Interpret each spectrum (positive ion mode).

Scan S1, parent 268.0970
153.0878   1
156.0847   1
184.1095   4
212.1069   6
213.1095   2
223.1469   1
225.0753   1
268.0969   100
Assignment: The ion is C16H14NO3+. Possibly formed in the source. tR 4.0 min.
Annotated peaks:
- 268.0969 = precursor
- 212.1069 = C14H14NO+ (C2O2 lost)
- 184.1095 = C13H14N+ (C3O3 lost)

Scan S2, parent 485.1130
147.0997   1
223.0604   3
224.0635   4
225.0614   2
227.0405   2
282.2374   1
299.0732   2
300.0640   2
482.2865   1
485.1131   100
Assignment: The ion is C23H21F3N2NaO3S+. This ion alone may not settle the call. tR 5.1 min.
Annotated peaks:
- 485.1131 = precursor
- 224.0635 = C10H10F3NNa+
- 147.0997 = C7H15O3+

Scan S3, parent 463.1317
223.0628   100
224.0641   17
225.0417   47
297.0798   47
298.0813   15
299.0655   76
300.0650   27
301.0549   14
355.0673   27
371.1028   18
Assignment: The ion is C23H22F3N2O3S+. tR 5.1 min.
Annotated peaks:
- 301.0549 = C16H8F3N2O+

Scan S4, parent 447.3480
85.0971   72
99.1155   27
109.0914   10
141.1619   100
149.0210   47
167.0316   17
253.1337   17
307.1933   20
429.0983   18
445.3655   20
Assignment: The ion is C28H47O4+. Class: Benzene and substituted derivatives. tR 6.2 min.
Annotated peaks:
- 167.0316 = C8H7O4+
- 149.0210 = C8H5O3+
- 141.1619 = C10H21+
- 99.1155 = C7H15+

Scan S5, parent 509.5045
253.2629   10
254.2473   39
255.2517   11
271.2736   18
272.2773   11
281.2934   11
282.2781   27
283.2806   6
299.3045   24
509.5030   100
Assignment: Likely formula C32H64N2O2 ([M+H]+, ion C32H65N2O2+). Class: Fatty Acyls. tR 6.8 min.
Annotated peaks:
- 509.5030 = precursor
- 299.3045 = C18H39N2O+
- 282.2781 = C18H36NO+
- 281.2934 = C18H37N2+
- 271.2736 = C16H35N2O+
- 254.2473 = C16H32NO+
- 253.2629 = C16H33N2+
Ranked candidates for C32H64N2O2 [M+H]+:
- N-[2-(tetradecanoylamino)ethyl]hexadecanamide, CCCCCCCCCCCCCCCC(=O)NCCNC(=O)CCCCCCCCCCCCC, p=0.50
- not listed, p=0.50

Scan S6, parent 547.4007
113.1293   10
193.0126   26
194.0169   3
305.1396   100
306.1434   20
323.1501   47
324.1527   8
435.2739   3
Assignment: C33H54O6, [M+H]+: Tris(2-ethylhexyl)trimellitate or an isomer (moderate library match). CCCCC(CC)COC(=O)c1ccc(C(=O)OCC(CC)CCCC)c(C(=O)OCC(CC)CCCC)c1. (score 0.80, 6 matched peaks). tR 7.1 min.
Annotated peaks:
- 435.2739 = C25H39O6+
- 323.1501 = C17H23O6+
- 305.1396 = C17H21O5+
- 193.0126 = C9H5O5+

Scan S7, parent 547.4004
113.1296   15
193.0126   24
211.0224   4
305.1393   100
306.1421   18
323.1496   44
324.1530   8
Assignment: Formula C33H54O6, ion [M+H]+. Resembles Tris(2-ethylhexyl)trimellitate (CCCCC(CC)COC(=O)c1ccc(C(=O)OCC(CC)CCCC)c(C(=O)OCC(CC)CCCC)c1) but not peak for peak; possibly an isomer. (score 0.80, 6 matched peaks). tR 7.2 min.
Annotated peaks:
- 323.1496 = C17H23O6+
- 305.1393 = C17H21O5+
- 193.0126 = C9H5O5+

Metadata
Source: Homo sapiens
MS platform: maXis
Sample metadata: run type: standard
Project: DrugMetabolism
Keywords: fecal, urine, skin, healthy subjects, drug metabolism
